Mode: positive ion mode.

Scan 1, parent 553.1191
127.0388:43[C6H7O3+] 137.0229:999[C7H5O3+] 138.0267:76 159.0290:50[C6H7O5+] 179.0340:75[C9H7O4+] 287.0549:107[C15H11O6+] 305.0658:361[C15H13O7+] 306.0695:59
-> Likely formula C24H24O15 ([M+H]+, ion C24H25O15+). Estimated probability 0.98. Retention 3.2 min.
Structure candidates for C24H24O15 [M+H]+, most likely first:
  11% O=C(O)CC(=O)OCC1OC(OC2=C(c3cc(O)c(O)c(O)c3)OC3C=C(O)C=C(O)C3=C2)C(O)C(O)C1O
  3% O=C(CC(=O)OC1OC(CO)C(O)C(O)C1O)OC1=C(c2ccc(O)c(O)c2)OC2C=C(O)C=C(O)C2C1=O
  86% other

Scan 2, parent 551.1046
111.0059:72 137.0237:207[C7H5O3+] 219.0296:94 257.0404:66 287.0552:269[C15H11O6+] 303.0493:999[C15H11O7+] 304.0526:205 305.0670:95 361.0203:59
-> Ion formula C24H23O15+; adduct and structure open. Estimated probability 0.98. Retention 3.5 min.

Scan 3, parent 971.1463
163.0390:497[C9H7O3+] 164.0422:119 173.0061:73[C4H6NaO6+] 185.0205:313[C9H6NaO3+] 335.0374:999[C13H12NaO9+] 336.0423:160 495.1842:365 496.1875:109 497.0696:801 498.0733:224
-> Ion formula C44H36NaO24+; adduct and structure open. Estimated probability 1.00. Retention 3.7 min.

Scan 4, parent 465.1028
287.0548:846[C15H11O6+] 288.0584:135 303.0500:999[C15H11O7+] 304.0533:171
-> Ion formula C21H21O12+; adduct and structure open. Estimated probability 1.00. Retention 3.8 min.

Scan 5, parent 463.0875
287.0551:999[C15H11O6+] 288.0583:167 303.0497:229[C15H11O7+]
-> Ion formula C21H19O12+; adduct and structure open. Estimated probability 0.99. Retention 3.8 min.
Structure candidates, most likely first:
  10% O=C(O)C1OC(Oc2cc3c(O)cc(O)cc3[o+]c2-c2ccc(O)c(O)c2)C(O)C(O)C1O as [M]+
  5% O=C(O)C1OC(Oc2cc(O)c3cc(O)c(-c4ccc(O)c(O)c4)[o+]c3c2)C(O)C(O)C1O as [M]+
  4% Luteolin 7-glucuronide, O=C(O)C1OC(Oc2cc(O)c3c(=O)cc(-c4ccc(O)c(O)c4)oc3c2)C(O)C(O)C1O as [M+H]+
  81% other

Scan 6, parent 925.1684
287.0546:999[C15H11O6+] 288.0585:173 303.0503:219[C15H11O7+] 463.0871:903[C21H19O12+] 464.0911:215 465.0961:61
-> Ion formula C42H37O24+; adduct and structure open. Estimated probability 0.98. Retention 3.8 min.

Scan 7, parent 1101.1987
127.0385:49[C6H7O3+] 303.0497:999[C15H11O7+] 304.0533:155 551.1033:207 552.1071:53
-> Ion formula C48H45O30+; adduct and structure open. Estimated probability 1.00. Retention 3.9 min.
Structure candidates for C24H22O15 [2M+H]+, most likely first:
  30% Quercetin 3-O-malonylglucoside, O=C(O)CC(=O)OCC1OC(Oc2c(-c3ccc(O)c(O)c3)oc3cc(O)cc(O)c3c2=O)C(O)C(O)C1O
  70% other

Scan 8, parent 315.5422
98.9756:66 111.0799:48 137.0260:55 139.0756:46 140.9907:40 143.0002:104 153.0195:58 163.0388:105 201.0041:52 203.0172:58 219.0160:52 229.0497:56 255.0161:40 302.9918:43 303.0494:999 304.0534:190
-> Not annotated. Retention 4.0 min.

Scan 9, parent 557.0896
227.0507:86 255.0181:57 271.0441:149[C11H11O8+] 287.0562:113 308.0303:260 309.0373:519[C15H10NaO6+] 310.0403:95 379.0367:50 471.0892:202[C21H20NaO11+] 513.0983:433[C23H22NaO12+] 514.1017:64 557.0884:999[precursor]
-> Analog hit: Quercetin 3-O-malonylglucoside | O=C(O)CC(=O)OCC1OC(Oc2c(-c3ccc(O)c(O)c3)oc3cc(O)cc(O)c3c2=O)C(O)C(O)C1O | [M+Na]+ | delta -15.9949 | -O. (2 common, 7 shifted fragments) Likely C24H22O14, observed as [M+Na]+. Suggests one oxygen fewer (a deoxy form). Treat the relationship as a lead only. Retention 4.1 min.

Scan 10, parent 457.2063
85.0270:81 99.0434:50[C5H7O2+] 109.0292:103[C6H5O2+] 109.0625:78 121.1013:110[C9H13+] 127.0385:232[C6H7O3+] 133.0797:44 133.1008:151[C10H13+] 135.0793:55[C9H11O+] 137.0957:401[C9H13O+] 138.1026:73 145.0495:44[C6H9O4+] 149.0951:86[C10H13O+] 149.1328:115[C11H17+] 151.1116:294[C10H15O+] 159.0296:110 163.1470:57[C12H19+] 165.1279:479[C11H17O+] 166.1291:54 191.1413:110 192.1472:64 203.0569:47 209.1534:999[C13H21O2+] 210.1568:94 231.0500:67[C9H11O7+] 293.1348:262 294.1349:45 455.1888:492
-> Likely formula C22H32O10 ([M+H]+, ion C22H33O10+). Estimated probability 0.93. Retention 4.2 min.
Structure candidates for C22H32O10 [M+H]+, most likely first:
  15% CC1=CC(=O)CC(C)(C)C1C=CC(C)OC1OC(COC(=O)CC(=O)O)C(O)C(O)C1O (in silico)
  85% other

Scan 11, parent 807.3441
166.0854:103[C9H12NO2+] 204.0668:169 325.1167:119[C18H17N2O4+] 337.1180:224[C19H17N2O4+] 357.1461:201[C22H19N3O2+•] 448.1873:177 449.1920:111[C22H29N2O8+] 450.2032:139 460.1870:210[C26H26N3O5+] 478.1934:89 487.1668:96[C19H27N4O11+] 490.1970:436[C27H28N3O6+] 491.2015:172 492.2116:201[C27H30N3O6+] 522.2220:260[C28H32N3O7+] 523.2262:130 613.2635:999 614.2681:387 645.2913:213[C35H41N4O8+] 646.2940:116[C32H44N3O11+] 652.2504:247[C33H38N3O11+] 653.2589:214[C35H41O12+] 654.2649:105 684.2754:292[C34H42N3O12+] 685.2824:224[C36H45O13+] 775.3163:510[C40H47N4O12+] 776.3226:252 807.3451:249[precursor]
-> Likely formula C41H50N4O13 ([M+H]+, ion C41H51N4O13+). Estimated probability 0.92. Retention 4.7 min.
Structure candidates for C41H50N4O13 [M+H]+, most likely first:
  50% C=CC1=C(C)C(Cc2[nH]c(C3c4[nH]c(Cc5[nH]c(C=O)c(C)c5CCOC5OC(CO)C(O)C(O)C5O)c(C)c4C(=O)C3C(=O)OC)c(CCC(=O)O)c2C)NC1=O
  50% other

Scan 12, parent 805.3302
166.0867:60[C9H12NO2+] 204.0655:164[C11H10NO3+] 269.1295:74 287.1412:99 325.1193:98 357.1458:215[C22H19N3O2+•] 358.1505:45 446.1733:103[C30H24NO3+] 447.1758:59 458.1740:404[C31H24NO3+] 459.1747:92 487.1698:95[C24H27N2O9+] 490.1953:122[C27H28N3O6+] 491.2013:71 569.2363:117 593.2404:90 611.2523:999[C39H35N2O5+] 612.2524:390 613.2545:74 643.2806:259 644.2784:117 773.3033:327[C40H45N4O12+] 774.3076:141 805.3292:130[precursor]
-> [M+H]+ of C41H48N4O13. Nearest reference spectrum Ep-PxB-5, C=CC1=C(C)C(=Cc2[nH]c(C3c4[nH]c(Cc5[nH]c(C=O)c(C)c5CCOC5OC(CO)C(O)C(O)C5O)c(C)c4C(=O)C3C(=O)OC)c(CCC(=O)O)c2C)NC1=O; the fit is partial, so an isomer is as likely. Retention 5.0 min.

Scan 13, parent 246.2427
70.0658:43 85.1049:22 88.0756:89 102.0923:50 106.0846:115 202.2118:23 228.2325:274[C14H30NO+] 229.2387:30 246.2428:999[precursor]
-> Ion formula C14H32NO2+; adduct and structure open. Estimated probability 1.00. Retention 5.0 min.

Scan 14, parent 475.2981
251.0463:937[C12H12O4P+] 252.0500:122 307.1096:860[C16H20O4P+] 308.1151:166 363.1725:999[C20H28O4P+] 364.1750:191 419.2350:112[C24H36O4P+] 420.2341:45
-> Likely formula C28H43O4P ([M+H]+, ion C28H44O4P+). Estimated probability 0.90. Retention 8.2 min.
Structure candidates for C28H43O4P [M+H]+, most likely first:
  30% bis(2,4-ditert-butylphenyl) hydrogen phosphate, CC(C)(C)c1ccc(OP(=O)(O)Oc2ccc(C(C)(C)C)cc2C(C)(C)C)c(C(C)(C)C)c1
  7% bis(2,6-ditert-butylphenyl) hydrogen phosphate, CC(C)(C)c1cccc(C(C)(C)C)c1OP(=O)(O)Oc1c(C(C)(C)C)cccc1C(C)(C)C
  4% CC(C)(C)CC(C)(C)c1ccc(OP(=O)(O)Oc2ccc(C(C)(C)CC(C)(C)C)cc2)cc1
  3% bis(3,5-ditert-butylphenyl) hydrogen phosphate, CC(C)(C)c1cc(OP(=O)(O)Oc2cc(C(C)(C)C)cc(C(C)(C)C)c2)cc(C(C)(C)C)c1
  56% other

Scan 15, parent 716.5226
239.2359:49[C16H31O+] 263.2362:60[C18H31O+] 306.2781:56[C20H36NO+] 575.5044:999[C37H67O4+] 576.5079:414 577.5101:108
-> PE 34:2, C39H74NO8P, [M+H]+; phosphatidylethanolamine by its class-specific fragments. Sum composition; the individual chains are not resolved. Retention 9.5 min.

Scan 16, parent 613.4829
95.0858:90[C7H11+] 107.0847:50[C8H11+] 109.1010:89[C8H13+] 119.0856:67[C9H11+] 121.1004:112[C9H13+] 123.1169:67[C9H15+] 133.1007:94[C10H13+] 135.1163:113[C10H15+] 145.1009:64[C11H13+] 147.1167:109[C11H15+] 149.1313:74[C11H17+] 159.1154:81 161.1326:58[C12H17+] 163.1491:74 173.1318:69[C13H17+] 175.1467:53 259.2058:108[C18H27O+] 261.2207:183[C18H29O+] 262.2249:57 333.2431:89[C21H33O3+] 335.2576:421[C21H35O3+] 336.2603:97 337.2739:140[C21H37O3+] 521.4398:63 539.4446:68[C36H59O3+] 595.4718:167[C39H63O4+] 596.4758:70 613.4836:999[precursor]
-> Ion formula C39H65O5+; adduct and structure open. Likely class: Glycerolipids. Estimated probability 1.00. Retention 9.6 min.

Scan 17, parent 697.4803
95.0841:71 109.1022:45 121.1023:64 123.1159:65[C9H15+] 133.0997:44 135.1153:87 137.1338:51 149.1273:53 155.0094:55[C3H8O5P+] 161.1313:66[C12H17+] 183.0415:73[C5H12O5P+] 239.2358:52[C16H31O+] 245.2260:44[C18H29+] 261.2233:59 263.2390:322 264.2413:51 313.2678:80 337.2748:286 338.2740:82 573.4913:276 574.4929:68 575.5041:596[C37H67O4+] 576.5067:93 577.5150:90 597.4867:115[C39H65O4+] 599.5035:999[C39H67O4+] 600.5077:373 601.5143:126
-> Likely formula C39H69O8P ([M+H]+, ion C39H70O8P+). Estimated probability 0.93. Retention 9.7 min.

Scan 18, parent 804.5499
146.9815:815[C2H5NaO4P+] 465.2368:123 599.5044:234[C39H67O4+] 600.4979:123 621.4875:564[C41H65O4+] 622.4861:193 623.4916:72 625.5167:66 745.4785:542[C41H71NaO8P+] 746.4828:400[C41H72NaO8P+•] 747.4897:169 748.4997:64 749.5026:60 804.5552:999[precursor]
-> C44H80NO8P, [M+Na]+: PC 36:4 or an isomer (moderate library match). Retention 9.7 min.

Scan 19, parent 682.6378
133.1035:59 135.1136:63 245.2253:102[C18H29+] 250.2537:56 262.2532:550[C18H32N+] 263.2394:119 280.2643:519 281.2660:165 298.2755:396 299.2738:132[C22H35+] 316.2839:63[C18H38NO3+] 381.3852:68 384.3844:144[C24H50NO2+] 628.6050:62 646.6155:302 647.6214:86 664.6254:999[C42H82NO4+] 665.6317:463 666.6334:158 682.6309:154[precursor]
-> Likely formula C42H83NO5 ([M+H]+, ion C42H84NO5+). Likely class: Sphingolipids. Estimated probability 0.99. Retention 9.9 min.

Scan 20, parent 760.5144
109.1007:60[C8H13+] 184.0737:999 185.0766:70 239.2408:53 313.2726:67[C19H37O3+] 337.2749:68 575.5041:747[C37H67O4+] 576.5078:248 577.5159:194[C37H69O4+] 578.5249:50 599.5042:68[C39H67O4+] 600.5064:68 704.6180:56
-> [M+H]+ of PS 34:2, C40H74NO10P (rule-based lipid annotation). Retention 10.0 min.

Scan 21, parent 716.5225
95.0853:42[C7H11+] 120.9664:68 148.9957:42 149.1323:46[C11H17+] 163.1492:43 239.2366:44[C16H31O+] 263.2369:96[C18H31O+] 337.2738:66[C21H37O3+] 573.4886:107[C37H65O4+] 575.5038:999[C37H67O4+] 576.5085:473 577.5159:189[C37H69O4+] 578.5254:44 599.5047:322 600.5036:115 621.4885:280[C37H68NO4P+•] 622.4913:112
-> Level 3: PE 34:2 | C39H74NO8P | [M+H]+. Retention 10.0 min.

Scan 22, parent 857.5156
283.0190:999[C6H13NaO9P+] 284.0227:95 575.5049:190 576.5050:101 597.4841:52 857.5162:320[precursor]
-> Likely formula C43H79O13P ([M+Na]+, ion C43H79NaO13P+). Estimated probability 0.99. Retention 10.0 min.

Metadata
Source given for the study: food metagenome
Instrument: maXis
Preparation in this study: Standard ethanol extraction; C18 reversed-phase UHPLC; Bruker maXis Impact QTOF, positive polarity LC-MS/MS.
This injection: extract: ethanol; material: LEAF purple leaf lettuce; method: C18 RP-UHPLC, positive mode, maXis Impact
Title: GFOP - Food - Plate20 fruit/veg
